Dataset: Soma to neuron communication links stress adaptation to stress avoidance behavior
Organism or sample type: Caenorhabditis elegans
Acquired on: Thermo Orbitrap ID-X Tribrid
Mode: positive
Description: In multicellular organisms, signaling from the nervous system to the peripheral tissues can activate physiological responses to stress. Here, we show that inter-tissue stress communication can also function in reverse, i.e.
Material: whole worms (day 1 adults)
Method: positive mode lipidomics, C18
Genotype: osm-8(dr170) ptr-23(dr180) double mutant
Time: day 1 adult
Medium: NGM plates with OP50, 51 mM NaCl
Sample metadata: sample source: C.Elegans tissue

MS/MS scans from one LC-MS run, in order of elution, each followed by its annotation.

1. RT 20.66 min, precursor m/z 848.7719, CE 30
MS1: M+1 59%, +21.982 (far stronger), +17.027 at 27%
S over 30%:
95.0853 [C7H11+] / 109.1012 [C8H13+] / 121.1009 [C9H13+] / 547.4727 / 548.4745 / 549.4786 / 576.5069 / 577.5103 / 588.5060 / 589.5115 / 605.5396
M 5 to 30%:
97.1012 [C7H13+] / 110.1045 / 123.1172 [C9H15+] / 135.1169 [C10H15+] / 149.1327 [C11H17+] / 265.2521 [C18H33O+] / 550.4917 / 563.5029 [C36H67O4+] / 564.5082 / 575.5045 / 604.5385
Annotation: triacylglycerol; TG 50:2; C53H98O6; [M+NH4]+.

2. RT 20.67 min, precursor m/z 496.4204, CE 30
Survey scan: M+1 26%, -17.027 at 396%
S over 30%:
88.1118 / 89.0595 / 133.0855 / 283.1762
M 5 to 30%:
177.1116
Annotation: Composition C26H58NO7+; not identified further. Class: Organooxygen compounds. Confidence 0.92.

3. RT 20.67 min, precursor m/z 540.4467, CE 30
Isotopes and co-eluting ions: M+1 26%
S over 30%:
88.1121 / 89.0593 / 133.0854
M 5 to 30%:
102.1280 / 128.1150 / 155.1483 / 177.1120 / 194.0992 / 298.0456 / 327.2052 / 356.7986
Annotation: Composition C28H62NO8+; not identified further. Class: Organooxygen compounds. Confidence 0.99.

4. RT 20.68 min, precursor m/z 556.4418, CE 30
S over 30%:
89.0595 [C4H9O2+] / 133.0856 [C6H13O3+]
M 5 to 30%:
67.0943 / 88.1119 / 102.1272 / 154.0086 / 165.9710 / 177.1116 [C8H17O4+] / 214.8185 / 298.2852
Annotation: Composition C28H62NO9+; not identified further. Class: Organooxygen compounds. Confidence 1.00.

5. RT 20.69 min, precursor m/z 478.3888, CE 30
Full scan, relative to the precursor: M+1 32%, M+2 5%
S over 30%:
88.1119 [C5H14N+]
Annotation: Composition C29H52NO4+; not identified further. Confidence 0.97.

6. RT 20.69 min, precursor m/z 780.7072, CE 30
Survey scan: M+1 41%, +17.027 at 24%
S over 30%:
523.4716 [C33H63O4+]
M 5 to 30%:
95.0853 [C7H11+] / 97.1009 [C7H13+] / 109.1008 [C8H13+] / 111.1166 [C8H15+] / 123.1167 [C9H15+] / 495.4407 [C31H59O4+] / 524.4760 / 551.5034 [C35H67O4+]
W up to 5%:
83.0854 [C6H11+]
Annotation: Ion formula probably C48H94NO6+.

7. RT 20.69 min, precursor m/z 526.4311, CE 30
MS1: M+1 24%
S over 30%:
89.0594 / 133.0857
M 5 to 30%:
76.1061 / 88.1120 / 102.1278 / 177.1122 / 239.1482 [C10H23O6+] / 327.2009 [C14H31O8+]
Annotation: Ion C27H60NO8+, likely [M+NH4]+ of C27H56O8; structure open. Class: Organooxygen compounds. Confidence 0.97.
Chance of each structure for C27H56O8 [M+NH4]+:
CCCCCCCCCCCCCOCCOCCOCCOCCOCCOCCOCCO, p=0.19
CCCCCCCCCCCC(C)OCCOCCOCCOCCOCCOCCOCCO (in silico), p=0.10
other, p=0.71

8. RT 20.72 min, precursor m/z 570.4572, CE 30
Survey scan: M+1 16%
S over 30%:
89.0595 [C4H9O2+] / 133.0856 [C6H13O3+]
M 5 to 30%:
88.1121 / 177.1126 [C8H17O4+] / 355.0006 / 371.2295 / 437.1135
Annotation: Ion C29H64NO9+, likely [M+NH4]+ of C29H60O9; structure open. Class: Organooxygen compounds. Confidence 0.94.
Chance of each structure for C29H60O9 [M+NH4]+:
CCCCCCCCCCCC(C)OCCOCCOCCOCCOCCOCCOCCOCCO, p=0.26
CCCCCCCCCCCCCOCCOCCOCCOCCOCCOCCOCCOCCO, p=0.14
CCCCCCCCCCC(CC)OCCOCCOCCOCCOCCOCCOCCOCCO (in silico), p=0.04
CCCCCCC(CCCCCC)OCCOCCOCCOCCOCCOCCOCCOCCO (in silico), p=0.03
other, p=0.53

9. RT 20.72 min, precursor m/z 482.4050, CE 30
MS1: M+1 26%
S over 30%:
89.0595 / 133.0855 / 283.1745 [C12H27O7+]
M 5 to 30%:
88.1117 / 102.1277 / 118.9518 / 151.0961 [C6H15O4+] / 177.1115
Annotation: Composition C25H56NO7+; not identified further. Class: Organooxygen compounds. Confidence 0.98.

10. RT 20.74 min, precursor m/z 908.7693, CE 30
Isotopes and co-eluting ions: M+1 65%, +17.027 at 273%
S over 30%:
95.0856 [C7H11+] / 121.1011 [C9H13+] / 201.1644 / 589.5165 [C38H69O4+] / 623.5058
M 5 to 30%:
102.1282 / 107.0848 [C8H11+] / 109.1011 [C8H13+] / 119.0857 [C9H11+] / 123.1172 [C9H15+] / 131.0857 [C10H11+] / 135.1177 / 173.1310 / 304.3704 / 325.2781 / 353.3080 [C25H39N+•] / 492.9099 / 603.5413 / 617.5554
Annotation: Composition C58H102NO6+; not identified further. Class: Glycerolipids. Confidence 0.99.

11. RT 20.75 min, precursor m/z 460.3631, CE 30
S over 30%:
72.8952 / 88.1121 / 102.1276 / 119.0859 [C9H11+] / 159.0658 [C7H11O4+] / 383.3148 [C23H43O4+ loss of C2H7NO2]
M 5 to 30%:
62.0871 / 176.0183 / 263.1429
Annotation: Composition C25H50NO6+; not identified further. Confidence 0.96.

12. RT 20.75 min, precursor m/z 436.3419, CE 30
S over 30%:
74.0964 / 88.1123 / 102.1273 / 149.0235 [C8H5O3+] / 167.0336 [C8H7O4+]
M 5 to 30%:
80.8802 / 103.8989 / 181.8390 / 208.0036
Annotation: Composition C26H46NO4+; not identified further. Class: Benzene and substituted derivatives. Confidence 0.97.

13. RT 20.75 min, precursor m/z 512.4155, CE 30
S over 30%:
89.0594 [C4H9O2+] / 133.0857 [C6H13O3+] / 327.2016 [C14H31O8+]
M 5 to 30%:
76.0844 / 88.1121 / 102.1272 / 177.1119 [C8H17O4+] / 190.0767 / 256.2639 [C16H34NO+] / 370.7449 / 408.1660
Annotation: Composition C26H58NO8+; not identified further. Class: Organooxygen compounds. Confidence 0.99.

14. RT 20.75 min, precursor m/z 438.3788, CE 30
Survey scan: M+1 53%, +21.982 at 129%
S over 30%:
89.0595 / 133.0858 / 239.1490 [C10H23O6+]
M 5 to 30%:
59.0495 [C3H7O+]
Annotation: Composition C23H52NO6+; not identified further. Confidence 0.90.
Chance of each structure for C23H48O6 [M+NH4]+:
2-[2-[2-[2-(2-tridecoxyethoxy)ethoxy]ethoxy]ethoxy]ethanol, CCCCCCCCCCCCCOCCOCCOCCOCCOCCO, p=0.18
other, p=0.82

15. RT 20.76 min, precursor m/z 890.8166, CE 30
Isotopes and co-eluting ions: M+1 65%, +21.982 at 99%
S over 30%:
102.1276 / 134.9409 / 467.6594 / 558.1317 / 589.5189 [C38H69O4+] / 603.5404
Annotation: Composition C56H108NO6+; not identified further. Class: Glycerolipids. Confidence 0.92.

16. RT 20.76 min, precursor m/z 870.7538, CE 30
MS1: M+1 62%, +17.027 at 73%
S over 30%:
95.0854 [C7H11+] / 121.1012 [C9H13+] / 201.1636 [C15H21+] / 313.2745 / 551.5032 [C35H67O4+]
M 5 to 30%:
91.0541 [C7H7+] / 93.0697 [C7H9+] / 105.0699 [C8H9+] / 107.0856 [C8H11+] / 109.1013 [C8H13+] / 117.0698 [C9H9+] / 119.0855 [C9H11+] / 123.1165 [C9H15+] / 131.0855 [C10H11+] / 135.1164 [C10H15+] / 145.1009 [C11H13+] / 159.1160 [C12H15+] / 173.1324 [C13H17+] / 575.5036 [C37H67O4+] / 585.4861 [C38H65O4+] / 597.4867 [C39H65O4+] / 603.5346 [C39H71O4+]
Annotation: Level 3: TG 52:5 | C55H96O6 | [M+NH4]+.

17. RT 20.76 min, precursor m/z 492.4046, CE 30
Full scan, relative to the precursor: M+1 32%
S over 30%:
102.1275 [C6H16N+]
M 5 to 30%:
88.1118 [C5H14N+]
Annotation: Ion formula probably C30H54NO4+. Confidence 0.65.

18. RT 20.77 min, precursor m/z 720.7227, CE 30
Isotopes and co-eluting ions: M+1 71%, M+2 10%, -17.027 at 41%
S over 30%:
81.0696 [C6H9+] / 83.0853 [C6H11+] / 95.0854 [C7H11+] / 97.1012 [C7H13+] / 109.1006 [C8H13+] / 111.1167 [C8H15+] / 123.1167 [C9H15+]
M 5 to 30%:
85.1011 [C6H13+] / 125.1325 [C9H17+] / 137.1322 [C10H17+] / 151.1478 [C11H19+] / 165.1633 [C12H21+] / 279.2707 / 389.4118
Annotation: Ion formula probably C47H94NO3+. Confidence 0.57.

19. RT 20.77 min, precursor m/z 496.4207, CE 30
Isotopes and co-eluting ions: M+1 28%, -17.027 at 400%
S over 30%:
88.1118 / 89.0596 / 133.0854 / 283.1754 [C12H27O7+]
M 5 to 30%:
177.1125 / 353.1537
Annotation: Composition C26H58NO7+; not identified further. Confidence 0.92.

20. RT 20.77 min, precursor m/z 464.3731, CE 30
S over 30%:
74.0962 [C4H12N+] / 88.1118 [C5H14N+] / 102.1276 [C6H16N+]
M 5 to 30%:
409.9551
Annotation: Composition C28H50NO4+; not identified further. Confidence 0.98.
